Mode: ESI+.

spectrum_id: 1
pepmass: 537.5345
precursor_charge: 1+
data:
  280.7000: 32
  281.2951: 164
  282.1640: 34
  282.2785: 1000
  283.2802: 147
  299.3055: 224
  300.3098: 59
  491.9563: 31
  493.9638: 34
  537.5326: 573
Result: C34H69N2O2+; most likely C34H68N2O2 as [M+H]+. No structure assigned. Class: Fatty Acyls. Confidence 0.96. Eluted at 13.6 min.
Peak formulas, by exact mass: 281.2951 C18H37N2+; 282.2785 C18H36NO+; 299.3055 C18H39N2O+; 537.5326 C34H69N2O2+ (precursor)
Ranked candidates for C34H68N2O2 [M+H]+: N-[2-(hexadecanoylamino)ethyl]hexadecanamide, CCCCCCCCCCCCCCCC(=O)NCCNC(=O)CCCCCCCCCCCCCCC 0.38; other 0.62

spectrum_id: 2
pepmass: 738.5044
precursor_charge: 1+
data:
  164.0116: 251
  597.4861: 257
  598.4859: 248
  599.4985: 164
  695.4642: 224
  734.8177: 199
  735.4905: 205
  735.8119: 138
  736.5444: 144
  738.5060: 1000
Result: The ion is C39H74NNaO8P+. Class: Glycerophospholipids. Another ion of the same compound would help confirm this. Confidence 0.97. Eluted at 13.6 min.
Peak formulas, by exact mass: 599.4985 C37H68NaO4+ (C2H6NO4P lost); 695.4642 C37H69NaO8P+ (C2H5N lost); 738.5060 C39H74NNaO8P+ (precursor)

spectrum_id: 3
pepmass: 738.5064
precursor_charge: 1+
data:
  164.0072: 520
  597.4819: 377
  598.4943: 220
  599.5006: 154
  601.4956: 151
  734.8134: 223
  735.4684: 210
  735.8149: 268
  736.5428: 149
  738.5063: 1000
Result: The ion is C39H74NNaO8P+. Class: Glycerophospholipids. Another ion of the same compound would help confirm this. Confidence 0.92. Eluted at 13.6 min.
Peak formulas, by exact mass: 164.0072 C2H8NNaO4P+; 597.4819 C37H66NaO4+ (C2H8NO4P lost); 599.5006 C37H68NaO4+ (C2H6NO4P lost); 738.5063 C39H74NNaO8P+ (precursor)

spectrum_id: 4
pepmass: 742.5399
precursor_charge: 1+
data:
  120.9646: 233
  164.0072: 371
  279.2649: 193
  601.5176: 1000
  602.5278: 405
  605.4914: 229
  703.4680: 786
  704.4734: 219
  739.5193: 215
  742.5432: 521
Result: Fragments are those of a phosphatidylethanolamine. Mass fits PE 36:3, C41H76NO8P, as [M+H]+. Eluted at 13.7 min.
Peak formulas, by exact mass: 279.2649 C19H35O+; 601.5176 C39H69O4+ (C2H8NO4P lost); 742.5432 C41H77NO8P+ (precursor)

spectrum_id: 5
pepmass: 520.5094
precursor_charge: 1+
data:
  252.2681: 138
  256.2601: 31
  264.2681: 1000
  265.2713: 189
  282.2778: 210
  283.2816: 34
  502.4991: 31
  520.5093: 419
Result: The ion is C34H66NO2+. Class: Sphingolipids. Confidence 1.00. Eluted at 13.8 min.
Peak formulas, by exact mass: 252.2681 C17H34N+; 264.2681 C18H34N+; 282.2778 C18H36NO+; 520.5093 C34H66NO2+ (precursor)

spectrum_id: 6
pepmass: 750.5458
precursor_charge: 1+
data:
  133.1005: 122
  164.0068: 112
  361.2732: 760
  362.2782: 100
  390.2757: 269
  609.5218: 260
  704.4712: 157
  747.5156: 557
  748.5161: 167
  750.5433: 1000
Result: C43H77NO7P+; most likely C43H76NO7P as [M+H]+. No structure assigned. Class: Glycerophospholipids. Confidence 0.97. Eluted at 13.9 min.
Peak formulas, by exact mass: 133.1005 C10H13+; 361.2732 C23H37O3+; 609.5218 C41H69O3+ (C2H8NO4P lost); 750.5433 C43H77NO7P+ (precursor)

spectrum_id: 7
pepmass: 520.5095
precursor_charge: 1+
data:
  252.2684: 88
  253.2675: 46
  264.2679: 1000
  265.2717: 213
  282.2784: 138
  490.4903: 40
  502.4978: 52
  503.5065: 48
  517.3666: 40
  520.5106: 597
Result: Head-group and chain ions give ceramide: Cer 18:1;O2/16:0, C34H67NO3, [M+H-H2O]+. Double-bond positions are not determined. Eluted at 13.9 min.
Peak formulas, by exact mass: 252.2684 C17H34N+; 264.2679 C18H34N+; 282.2784 C18H36NO+; 502.4978 C34H64NO+ (H2O lost); 520.5106 C34H66NO2+ (precursor)

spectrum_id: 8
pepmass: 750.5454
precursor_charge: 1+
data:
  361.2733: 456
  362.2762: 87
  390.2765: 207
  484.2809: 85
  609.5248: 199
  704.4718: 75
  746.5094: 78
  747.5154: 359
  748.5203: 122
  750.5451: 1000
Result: The ion is C43H77NO7P+. Class: Glycerophospholipids. Confidence 0.99. Eluted at 13.9 min.
Peak formulas, by exact mass: 361.2733 C23H37O3+; 484.2809 C25H43NO6P+; 609.5248 C41H69O3+ (C2H8NO4P lost); 750.5451 C43H77NO7P+ (precursor)

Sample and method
Sample origin: Mus musculus
Mass spectrometer: maXis
Preparation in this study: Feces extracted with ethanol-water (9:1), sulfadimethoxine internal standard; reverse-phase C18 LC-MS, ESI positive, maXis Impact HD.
Time: 6 months
Material: feces
Strain: C57Bl/6
Genotype: wild type
Treatment: high-fat diet
Health: NASH, obesity
Extract: ethanol-water (9:1)
Antibiotics: none
Method: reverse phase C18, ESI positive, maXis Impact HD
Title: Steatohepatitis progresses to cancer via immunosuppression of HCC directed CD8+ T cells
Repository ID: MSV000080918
